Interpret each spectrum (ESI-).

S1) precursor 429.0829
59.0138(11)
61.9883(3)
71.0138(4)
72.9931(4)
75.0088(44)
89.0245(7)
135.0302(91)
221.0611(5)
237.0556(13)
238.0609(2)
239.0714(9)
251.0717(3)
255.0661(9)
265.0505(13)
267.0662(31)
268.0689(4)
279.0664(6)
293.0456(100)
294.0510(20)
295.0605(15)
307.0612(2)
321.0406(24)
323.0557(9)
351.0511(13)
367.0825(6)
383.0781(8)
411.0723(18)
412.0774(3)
Composition C21H17O10-; not identified further. Confidence 1.00. CE 27.5.
Peaks: 411.0723 = C21H15O9-; 383.0781 = C20H15O8-; 367.0825 = C20H15O7-; 351.0511 = C19H11O7-; 323.0557 = C18H11O6-; 295.0605 = C17H11O5-; 293.0456 = C17H9O5-; 279.0664 = C17H11O4-; 267.0662 = C16H11O4-; 265.0505 = C16H9O4-; 255.0661 = C15H11O4-; 239.0714 = C15H11O3-; 237.0556 = C15H9O3-; 221.0611 = C15H9O2-; 135.0302 = C4H7O5-; 89.0245 = C3H5O3-; 75.0088 = C2H3O3-; 72.9931 = C2HO3-; 71.0138 = C3H3O2-; 59.0138 = C2H3O2-

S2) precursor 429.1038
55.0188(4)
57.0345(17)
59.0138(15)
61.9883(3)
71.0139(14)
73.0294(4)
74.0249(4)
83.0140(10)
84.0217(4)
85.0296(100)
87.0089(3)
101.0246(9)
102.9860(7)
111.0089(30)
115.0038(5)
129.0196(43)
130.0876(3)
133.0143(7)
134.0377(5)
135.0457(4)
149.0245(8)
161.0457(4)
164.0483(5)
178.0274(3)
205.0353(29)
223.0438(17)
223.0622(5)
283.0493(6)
C18H21O12-; most likely C18H22O12 as [M-H]-. No structure assigned. Likely class: Organooxygen compounds. Confidence 0.97. CE 27.5.
Ranked candidates for C18H22O12 [M-H]-: COc1cc(C=CC(=O)OC(C(=O)O)C(O)C(OC)C(O)C(=O)O)cc(OC)c1O (in silico), p=0.19; something else, p=0.81
Peaks: 223.0622 = C11H11O5-; 205.0353 = C7H9O7-; 149.0245 = C8H5O3-; 135.0457 = C8H7O2-; 133.0143 = C4H5O5-; 129.0196 = C5H5O4-; 115.0038 = C4H3O4-; 111.0089 = C5H3O3-; 101.0246 = C4H5O3-; 85.0296 = C4H5O2-; 83.0140 = C4H3O2-; 73.0294 = C3H5O2-; 71.0139 = C3H3O2-; 59.0138 = C2H3O2-; 57.0345 = C3H5O-; 55.0188 = C3H3O-

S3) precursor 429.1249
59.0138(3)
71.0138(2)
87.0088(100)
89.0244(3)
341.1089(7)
C15H25O14-; most likely C15H26O14 as [M-H]-. No structure assigned. Confidence 0.93. CE 27.5.
Peaks: 341.1089 = C12H21O11-; 87.0088 = C3H3O3-

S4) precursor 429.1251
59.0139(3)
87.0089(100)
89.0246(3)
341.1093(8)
C15H25O14-; most likely C15H26O14 as [M-H]-. No structure assigned. Confidence 0.93. CE 27.5.
Peaks: 341.1093 = C12H21O11-; 87.0089 = C3H3O3-

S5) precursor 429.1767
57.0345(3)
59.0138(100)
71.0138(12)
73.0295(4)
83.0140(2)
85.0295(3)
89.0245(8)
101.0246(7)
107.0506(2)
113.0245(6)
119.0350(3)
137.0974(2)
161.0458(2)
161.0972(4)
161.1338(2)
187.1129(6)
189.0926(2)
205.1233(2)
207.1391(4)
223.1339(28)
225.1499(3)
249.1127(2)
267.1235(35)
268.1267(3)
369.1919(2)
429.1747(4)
C20H29O10-; most likely C20H30O10 as [M-H]-. No structure assigned. Confidence 0.99. CE 27.5.
Peaks: 429.1747 = C20H29O10- (precursor); 267.1235 = C14H19O5-; 223.1339 = C13H19O3-; 207.1391 = C13H19O2-; 187.1129 = C13H15O-; 113.0245 = C5H5O3-; 101.0246 = C4H5O3-; 89.0245 = C3H5O3-; 71.0138 = C3H3O2-; 59.0138 = C2H3O2-

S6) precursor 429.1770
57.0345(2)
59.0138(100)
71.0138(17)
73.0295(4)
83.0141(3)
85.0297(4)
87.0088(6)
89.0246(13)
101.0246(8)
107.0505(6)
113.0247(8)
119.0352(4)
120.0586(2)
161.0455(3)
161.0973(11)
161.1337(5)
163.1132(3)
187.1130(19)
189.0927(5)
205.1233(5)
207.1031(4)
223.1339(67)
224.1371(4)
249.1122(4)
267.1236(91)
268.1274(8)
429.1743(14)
C20H29O10-; most likely C20H30O10 as [M-H]-. No structure assigned. Confidence 0.99. CE 27.5.
Peaks: 429.1743 = C20H29O10- (precursor); 267.1236 = C14H19O5-; 223.1339 = C13H19O3-; 205.1233 = C13H17O2-; 189.0927 = C12H13O2-; 187.1130 = C13H15O-; 161.1337 = C12H17-; 161.0973 = C11H13O-; 113.0247 = C5H5O3-; 107.0505 = C7H7O-; 101.0246 = C4H5O3-; 89.0246 = C3H5O3-; 87.0088 = C3H3O3-; 71.0138 = C3H3O2-; 59.0138 = C2H3O2-

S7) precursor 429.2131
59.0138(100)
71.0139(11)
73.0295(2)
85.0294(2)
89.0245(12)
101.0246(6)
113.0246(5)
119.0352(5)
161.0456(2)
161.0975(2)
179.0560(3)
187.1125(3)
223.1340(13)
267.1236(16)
C21H33O9-; most likely C21H34O9 as [M-H]-. No structure assigned. Confidence 0.72. CE 27.5.
Peaks: 267.1236 = C14H19O5-; 223.1340 = C13H19O3-; 119.0352 = C4H7O4-; 113.0246 = C5H5O3-; 101.0246 = C4H5O3-; 89.0245 = C3H5O3-; 71.0139 = C3H3O2-; 59.0138 = C2H3O2-

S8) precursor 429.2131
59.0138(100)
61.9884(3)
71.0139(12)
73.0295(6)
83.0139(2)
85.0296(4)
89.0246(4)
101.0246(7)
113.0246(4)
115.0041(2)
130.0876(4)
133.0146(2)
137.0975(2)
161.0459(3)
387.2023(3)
C21H33O9-; most likely C21H34O9 as [M-H]-. No structure assigned. Confidence 0.97. CE 27.5.
Peaks: 113.0246 = C5H5O3-; 101.0246 = C4H5O3-; 73.0295 = C3H5O2-; 71.0139 = C3H3O2-; 59.0138 = C2H3O2-

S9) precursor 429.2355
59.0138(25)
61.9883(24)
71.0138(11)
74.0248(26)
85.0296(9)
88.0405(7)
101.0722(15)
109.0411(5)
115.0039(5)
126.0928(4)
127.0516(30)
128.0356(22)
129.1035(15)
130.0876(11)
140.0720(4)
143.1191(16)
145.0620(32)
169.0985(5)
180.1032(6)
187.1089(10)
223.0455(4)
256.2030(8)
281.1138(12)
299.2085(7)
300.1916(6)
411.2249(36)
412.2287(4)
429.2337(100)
Composition C19H33N4O7-; not identified further. Confidence 0.99. CE 27.5.
Peaks: 429.2337 = C19H33N4O7- (precursor); 411.2249 = C19H31N4O6-; 299.2085 = C14H27N4O3-; 281.1138 = C13H17N2O5-; 256.2030 = C13H26N3O2-; 187.1089 = C8H15N2O3-; 180.1032 = C10H14NO2-; 169.0985 = C8H13N2O2-; 145.0620 = C5H9N2O3-; 143.1191 = C7H15N2O-; 140.0720 = C7H10NO2-; 130.0876 = C6H12NO2-; 129.1035 = C6H13N2O-; 128.0356 = C5H6NO3-; 127.0516 = C5H7N2O2-; 126.0928 = C7H12NO-; 115.0039 = C4H3O4-; 109.0411 = C5H5N2O-; 101.0722 = C4H9N2O-; 88.0405 = C3H6NO2-; 85.0296 = C4H5O2-; 74.0248 = C2H4NO2-; 71.0138 = C3H3O2-; 59.0138 = C2H3O2-

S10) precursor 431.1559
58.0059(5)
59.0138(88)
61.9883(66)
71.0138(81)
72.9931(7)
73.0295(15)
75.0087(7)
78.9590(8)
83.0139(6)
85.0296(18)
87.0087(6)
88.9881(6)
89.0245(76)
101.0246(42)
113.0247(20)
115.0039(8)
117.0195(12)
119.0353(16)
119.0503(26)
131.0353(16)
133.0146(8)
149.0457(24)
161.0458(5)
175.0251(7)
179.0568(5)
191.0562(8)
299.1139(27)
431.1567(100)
[M-H]- of C19H28O11. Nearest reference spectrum osmanthuside H, OCC1(O)COC(OCC2OC(OCCc3ccc(O)cc3)C(O)C(O)C2O)C1O; the fit is partial, so an isomer is as likely. (Organic oxygen compounds / Organooxygen compounds). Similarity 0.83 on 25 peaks. CE 27.5.
Peaks: 431.1567 = C19H27O11- (precursor); 299.1139 = C14H19O7-; 191.0562 = C7H11O6-; 179.0568 = C6H11O6-; 161.0458 = C6H9O5-; 149.0457 = C5H9O5-; 131.0353 = C5H7O4-; 119.0503 = C8H7O-; 119.0353 = C4H7O4-; 113.0247 = C5H5O3-; 101.0246 = C4H5O3-; 89.0245 = C3H5O3-; 87.0087 = C3H3O3-; 85.0296 = C4H5O2-; 83.0139 = C4H3O2-; 73.0295 = C3H5O2-; 71.0138 = C3H3O2-; 59.0138 = C2H3O2-

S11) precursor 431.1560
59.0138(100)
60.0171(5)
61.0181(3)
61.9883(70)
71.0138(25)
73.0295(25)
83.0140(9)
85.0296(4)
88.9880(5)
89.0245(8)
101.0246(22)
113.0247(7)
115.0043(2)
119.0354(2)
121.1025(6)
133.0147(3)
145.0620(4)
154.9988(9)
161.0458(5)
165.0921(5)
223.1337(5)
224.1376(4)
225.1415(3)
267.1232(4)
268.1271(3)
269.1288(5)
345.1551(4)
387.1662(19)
Composition C19H27O11-; not identified further. Confidence 0.99. CE 27.5.
Peaks: 387.1662 = C18H27O9-; 267.1232 = C14H19O5-; 223.1337 = C13H19O3-; 165.0921 = C10H13O2-; 161.0458 = C6H9O5-; 121.1025 = C9H13-; 113.0247 = C5H5O3-; 101.0246 = C4H5O3-; 89.0245 = C3H5O3-; 88.9880 = C2HO4-; 85.0296 = C4H5O2-; 83.0140 = C4H3O2-; 73.0295 = C3H5O2-; 71.0138 = C3H3O2-; 59.0138 = C2H3O2-

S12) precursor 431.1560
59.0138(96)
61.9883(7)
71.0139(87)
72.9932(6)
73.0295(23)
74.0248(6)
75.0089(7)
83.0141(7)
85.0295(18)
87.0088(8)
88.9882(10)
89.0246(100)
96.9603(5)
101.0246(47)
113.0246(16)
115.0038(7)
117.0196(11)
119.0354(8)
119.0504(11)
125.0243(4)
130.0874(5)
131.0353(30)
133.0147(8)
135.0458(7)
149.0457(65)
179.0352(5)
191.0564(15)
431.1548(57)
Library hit: osmanthuside H; C19H28O11; [M-H]-; OCC1(O)COC(OCC2OC(OCCc3ccc(O)cc3)C(O)C(O)C2O)C1O. Regioisomers cannot be ruled out by MS2. Class: Organic oxygen compounds > Organooxygen compounds. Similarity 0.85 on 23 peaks. CE 27.5.
Peaks: 431.1548 = C19H27O11- (precursor); 191.0564 = C7H11O6-; 149.0457 = C5H9O5-; 131.0353 = C5H7O4-; 125.0243 = C6H5O3-; 119.0504 = C8H7O-; 119.0354 = C4H7O4-; 113.0246 = C5H5O3-; 101.0246 = C4H5O3-; 89.0246 = C3H5O3-; 87.0088 = C3H3O3-; 85.0295 = C4H5O2-; 83.0141 = C4H3O2-; 73.0295 = C3H5O2-; 71.0139 = C3H3O2-; 59.0138 = C2H3O2-

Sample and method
Species named by the depositors: Carica papaya
Mass spectrometer: Q Exactive
Project: Reference metabolome of Carica papaya, several tissues, redundant spectra removed
